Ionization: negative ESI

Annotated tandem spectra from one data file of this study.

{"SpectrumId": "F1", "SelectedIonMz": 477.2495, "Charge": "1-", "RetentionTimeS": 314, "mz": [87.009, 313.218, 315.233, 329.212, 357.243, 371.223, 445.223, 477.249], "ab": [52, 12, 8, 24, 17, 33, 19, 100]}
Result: Best ion formula, uncertain: C26H37O8-.
Peak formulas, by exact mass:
- m/z 87.009 C3H3O3-
- m/z 313.218 C21H29O2-
- m/z 315.233 C21H31O2-
- m/z 329.212 C21H29O3-
- m/z 357.243 C23H33O3-
- m/z 371.223 C23H31O4-
- m/z 445.223 C25H33O7-
- m/z 477.249 C26H37O8- (precursor)

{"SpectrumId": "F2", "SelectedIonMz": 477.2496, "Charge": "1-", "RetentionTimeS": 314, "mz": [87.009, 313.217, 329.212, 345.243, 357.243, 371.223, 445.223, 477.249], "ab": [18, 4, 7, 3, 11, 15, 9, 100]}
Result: Best ion formula, uncertain: C26H37O8-.
Peak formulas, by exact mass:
- m/z 87.009 C3H3O3-
- m/z 313.217 C21H29O2-
- m/z 329.212 C21H29O3-
- m/z 345.243 C22H33O3-
- m/z 357.243 C23H33O3-
- m/z 371.223 C23H31O4-
- m/z 445.223 C25H33O7-
- m/z 477.249 C26H37O8- (precursor)

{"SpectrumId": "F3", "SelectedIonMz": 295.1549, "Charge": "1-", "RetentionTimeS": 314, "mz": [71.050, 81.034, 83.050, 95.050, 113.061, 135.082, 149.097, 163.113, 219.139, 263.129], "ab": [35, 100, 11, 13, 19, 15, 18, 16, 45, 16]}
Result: Likely formula C16H24O5 ([M-H]-, ion C16H23O5-).
Peak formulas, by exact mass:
- m/z 71.050 C4H7O-
- m/z 81.034 C5H5O-
- m/z 83.050 C5H7O-
- m/z 95.050 C6H7O-
- m/z 113.061 C6H9O2-
- m/z 135.082 C9H11O-
- m/z 149.097 C10H13O-
- m/z 163.113 C11H15O-
- m/z 219.139 C14H19O2-
- m/z 263.129 C15H19O4-

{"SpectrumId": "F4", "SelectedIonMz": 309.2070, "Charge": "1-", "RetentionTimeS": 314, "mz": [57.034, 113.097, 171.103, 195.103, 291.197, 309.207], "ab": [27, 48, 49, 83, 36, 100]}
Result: The ion is C18H29O4-. Likely class: Fatty Acyls.
Peak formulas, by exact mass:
- m/z 57.034 C3H5O-
- m/z 113.097 C7H13O-
- m/z 171.103 C9H15O3-
- m/z 195.103 C11H15O3-
- m/z 291.197 C18H27O3-
- m/z 309.207 C18H29O4- (precursor)

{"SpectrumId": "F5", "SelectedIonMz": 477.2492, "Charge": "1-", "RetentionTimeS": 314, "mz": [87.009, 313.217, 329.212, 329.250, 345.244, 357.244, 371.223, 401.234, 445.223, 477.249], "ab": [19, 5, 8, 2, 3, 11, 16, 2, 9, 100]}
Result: Best ion formula, uncertain: C26H37O8-.
Peak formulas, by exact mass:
- m/z 87.009 C3H3O3-
- m/z 313.217 C21H29O2-
- m/z 329.212 C21H29O3-
- m/z 345.244 C22H33O3-
- m/z 357.244 C23H33O3-
- m/z 371.223 C23H31O4-
- m/z 401.234 C24H33O5-
- m/z 445.223 C25H33O7-
- m/z 477.249 C26H37O8- (precursor)

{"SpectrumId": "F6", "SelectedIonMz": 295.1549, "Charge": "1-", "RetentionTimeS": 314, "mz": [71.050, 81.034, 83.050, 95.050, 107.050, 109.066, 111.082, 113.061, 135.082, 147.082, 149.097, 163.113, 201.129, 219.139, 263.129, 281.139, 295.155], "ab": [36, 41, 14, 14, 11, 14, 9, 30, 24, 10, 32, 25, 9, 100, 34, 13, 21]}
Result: Likely formula C16H24O5 ([M-H]-, ion C16H23O5-).
Peak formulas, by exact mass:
- m/z 71.050 C4H7O-
- m/z 81.034 C5H5O-
- m/z 83.050 C5H7O-
- m/z 95.050 C6H7O-
- m/z 107.050 C7H7O-
- m/z 109.066 C7H9O-
- m/z 111.082 C7H11O-
- m/z 113.061 C6H9O2-
- m/z 135.082 C9H11O-
- m/z 147.082 C10H11O-
- m/z 149.097 C10H13O-
- m/z 163.113 C11H15O-
- m/z 201.129 C14H17O-
- m/z 219.139 C14H19O2-
- m/z 263.129 C15H19O4-
- m/z 281.139 C15H21O5-
- m/z 295.155 C16H23O5- (precursor)

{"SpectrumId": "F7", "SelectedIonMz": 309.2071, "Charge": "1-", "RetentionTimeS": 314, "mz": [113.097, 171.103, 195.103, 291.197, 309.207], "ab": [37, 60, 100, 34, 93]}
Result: The ion is C18H29O4-.
Peak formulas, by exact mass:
- m/z 113.097 C7H13O-
- m/z 171.103 C9H15O3-
- m/z 195.103 C11H15O3-
- m/z 291.197 C18H27O3-
- m/z 309.207 C18H29O4- (precursor)

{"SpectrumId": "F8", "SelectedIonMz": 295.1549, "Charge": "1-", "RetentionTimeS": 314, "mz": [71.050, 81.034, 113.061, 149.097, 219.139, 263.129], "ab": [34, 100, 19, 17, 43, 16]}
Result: Likely formula C16H24O5 ([M-H]-, ion C16H23O5-).
Peak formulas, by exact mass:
- m/z 71.050 C4H7O-
- m/z 81.034 C5H5O-
- m/z 113.061 C6H9O2-
- m/z 149.097 C10H13O-
- m/z 219.139 C14H19O2-
- m/z 263.129 C15H19O4-

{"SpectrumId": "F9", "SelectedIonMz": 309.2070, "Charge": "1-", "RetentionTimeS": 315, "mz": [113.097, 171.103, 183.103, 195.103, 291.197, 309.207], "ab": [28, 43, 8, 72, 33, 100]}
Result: The ion is C18H29O4-.
Peak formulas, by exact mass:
- m/z 113.097 C7H13O-
- m/z 171.103 C9H15O3-
- m/z 183.103 C10H15O3-
- m/z 195.103 C11H15O3-
- m/z 291.197 C18H27O3-
- m/z 309.207 C18H29O4- (precursor)

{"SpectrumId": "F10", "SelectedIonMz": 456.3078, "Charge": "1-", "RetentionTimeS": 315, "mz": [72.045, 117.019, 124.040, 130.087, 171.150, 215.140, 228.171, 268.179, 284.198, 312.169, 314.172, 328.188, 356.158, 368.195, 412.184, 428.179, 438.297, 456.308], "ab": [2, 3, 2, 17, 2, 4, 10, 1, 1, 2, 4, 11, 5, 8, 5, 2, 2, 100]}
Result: The ion is C23H42N3O6-.
Peak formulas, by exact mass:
- m/z 72.045 C3H6NO-
- m/z 117.019 C4H5O4-
- m/z 124.040 C6H6NO2-
- m/z 130.087 C6H12NO2-
- m/z 171.150 C9H19N2O-
- m/z 215.140 C10H19N2O3-
- m/z 228.171 C11H22N3O2-
- m/z 284.198 C14H26N3O3-
- m/z 312.169 C15H24N2O5-•
- m/z 314.172 C14H24N3O5-
- m/z 328.188 C15H26N3O5-
- m/z 368.195 C18H28N2O6-•
- m/z 438.297 C23H40N3O5-
- m/z 456.308 C23H42N3O6- (precursor)

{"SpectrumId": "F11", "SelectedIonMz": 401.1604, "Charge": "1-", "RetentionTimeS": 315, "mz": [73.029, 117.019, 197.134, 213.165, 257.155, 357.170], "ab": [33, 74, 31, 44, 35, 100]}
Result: The ion is C22H25O7-.
Peak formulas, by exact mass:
- m/z 73.029 C3H5O2-
- m/z 117.019 C4H5O4-
- m/z 197.134 C15H17-
- m/z 213.165 C16H21-
- m/z 257.155 C17H21O2-
- m/z 357.170 C21H25O5-

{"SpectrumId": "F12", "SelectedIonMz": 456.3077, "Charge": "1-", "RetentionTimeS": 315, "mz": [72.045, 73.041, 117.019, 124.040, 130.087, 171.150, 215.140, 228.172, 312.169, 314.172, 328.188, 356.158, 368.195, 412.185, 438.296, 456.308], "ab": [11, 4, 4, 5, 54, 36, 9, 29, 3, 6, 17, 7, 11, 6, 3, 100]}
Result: The ion is C23H42N3O6-.
Peak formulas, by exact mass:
- m/z 72.045 C3H6NO-
- m/z 73.041 C2H5N2O-
- m/z 117.019 C4H5O4-
- m/z 124.040 C6H6NO2-
- m/z 130.087 C6H12NO2-
- m/z 171.150 C9H19N2O-
- m/z 215.140 C10H19N2O3-
- m/z 228.172 C11H22N3O2-
- m/z 314.172 C14H24N3O5-
- m/z 328.188 C15H26N3O5-
- m/z 368.195 C18H28N2O6-•
- m/z 438.296 C23H40N3O5-
- m/z 456.308 C23H42N3O6- (precursor)

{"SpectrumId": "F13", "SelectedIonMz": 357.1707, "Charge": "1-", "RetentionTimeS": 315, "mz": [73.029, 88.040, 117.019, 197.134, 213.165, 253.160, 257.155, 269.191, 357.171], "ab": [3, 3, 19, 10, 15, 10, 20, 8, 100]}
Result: The ion is C21H25O5-.
Peak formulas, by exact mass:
- m/z 73.029 C3H5O2-
- m/z 117.019 C4H5O4-
- m/z 197.134 C15H17-
- m/z 213.165 C16H21-
- m/z 253.160 C18H21O-
- m/z 257.155 C17H21O2-
- m/z 269.191 C19H25O-
- m/z 357.171 C21H25O5- (precursor)

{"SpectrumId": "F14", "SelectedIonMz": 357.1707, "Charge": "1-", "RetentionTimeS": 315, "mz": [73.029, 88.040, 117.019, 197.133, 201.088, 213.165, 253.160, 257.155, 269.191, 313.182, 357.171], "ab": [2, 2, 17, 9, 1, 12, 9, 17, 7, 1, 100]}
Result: The ion is C21H25O5-.
Peak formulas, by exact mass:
- m/z 73.029 C3H5O2-
- m/z 117.019 C4H5O4-
- m/z 197.133 C15H17-
- m/z 213.165 C16H21-
- m/z 253.160 C18H21O-
- m/z 257.155 C17H21O2-
- m/z 269.191 C19H25O-
- m/z 313.182 C20H25O3-
- m/z 357.171 C21H25O5- (precursor)

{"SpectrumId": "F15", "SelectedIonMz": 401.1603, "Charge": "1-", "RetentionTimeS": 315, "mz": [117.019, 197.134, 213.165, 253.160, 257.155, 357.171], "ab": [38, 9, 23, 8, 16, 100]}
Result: The ion is C22H25O7-.
Peak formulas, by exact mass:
- m/z 117.019 C4H5O4-
- m/z 197.134 C15H17-
- m/z 213.165 C16H21-
- m/z 253.160 C18H21O-
- m/z 257.155 C17H21O2-
- m/z 357.171 C21H25O5-

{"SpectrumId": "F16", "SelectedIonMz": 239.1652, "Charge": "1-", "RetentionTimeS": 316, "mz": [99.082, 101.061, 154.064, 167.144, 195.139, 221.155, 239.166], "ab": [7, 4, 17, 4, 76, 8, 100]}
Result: The ion is C14H23O3-.
Peak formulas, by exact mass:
- m/z 99.082 C6H11O-
- m/z 101.061 C5H9O2-
- m/z 154.064 C8H10O3-•
- m/z 167.144 C11H19O-
- m/z 195.139 C12H19O2-
- m/z 221.155 C14H21O2-
- m/z 239.166 C14H23O3- (precursor)

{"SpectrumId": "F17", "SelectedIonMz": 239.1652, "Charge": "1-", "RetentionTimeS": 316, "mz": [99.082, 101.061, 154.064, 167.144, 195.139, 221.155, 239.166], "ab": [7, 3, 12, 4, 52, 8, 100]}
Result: The ion is C14H23O3-.
Peak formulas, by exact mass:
- m/z 99.082 C6H11O-
- m/z 101.061 C5H9O2-
- m/z 154.064 C8H10O3-•
- m/z 167.144 C11H19O-
- m/z 195.139 C12H19O2-
- m/z 221.155 C14H21O2-
- m/z 239.166 C14H23O3- (precursor)

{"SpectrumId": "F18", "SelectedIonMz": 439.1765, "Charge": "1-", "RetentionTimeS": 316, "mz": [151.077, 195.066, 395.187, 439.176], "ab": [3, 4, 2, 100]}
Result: The ion is C25H27O7-.
Peak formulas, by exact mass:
- m/z 151.077 C9H11O2-
- m/z 195.066 C10H11O4-
- m/z 395.187 C24H27O5-
- m/z 439.176 C25H27O7- (precursor)

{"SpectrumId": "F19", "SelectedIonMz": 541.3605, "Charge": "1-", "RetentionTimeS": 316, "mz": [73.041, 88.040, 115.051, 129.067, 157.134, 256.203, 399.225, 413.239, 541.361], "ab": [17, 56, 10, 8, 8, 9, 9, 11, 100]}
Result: Likely formula C27H50N4O7 ([M-H]-, ion C27H49N4O7-).
Peak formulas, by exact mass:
- m/z 73.041 C2H5N2O-
- m/z 88.040 C3H6NO2-
- m/z 115.051 C4H7N2O2-
- m/z 129.067 C5H9N2O2-
- m/z 157.134 C8H17N2O-
- m/z 256.203 C13H26N3O2-
- m/z 399.225 C18H31N4O6-
- m/z 413.239 C19H33N4O6-
- m/z 541.361 C27H49N4O7- (precursor)

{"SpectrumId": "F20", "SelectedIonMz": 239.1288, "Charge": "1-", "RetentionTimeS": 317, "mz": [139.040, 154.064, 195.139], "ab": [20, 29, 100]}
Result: Likely formula C13H20O4 ([M-H]-, ion C13H19O4-).
Candidates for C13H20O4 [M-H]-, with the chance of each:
- CC(C)CC(=O)C1=C(O)C(CC(C)C)OC1=O (7%)
- CC(C)(C)C(=O)C1(O)OC(=O)C=C1C(C)(C)C (in silico) (7%)
- something else (86%)
Peak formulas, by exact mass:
- m/z 139.040 C7H7O3-
- m/z 154.064 C8H10O3-•
- m/z 195.139 C12H19O2-
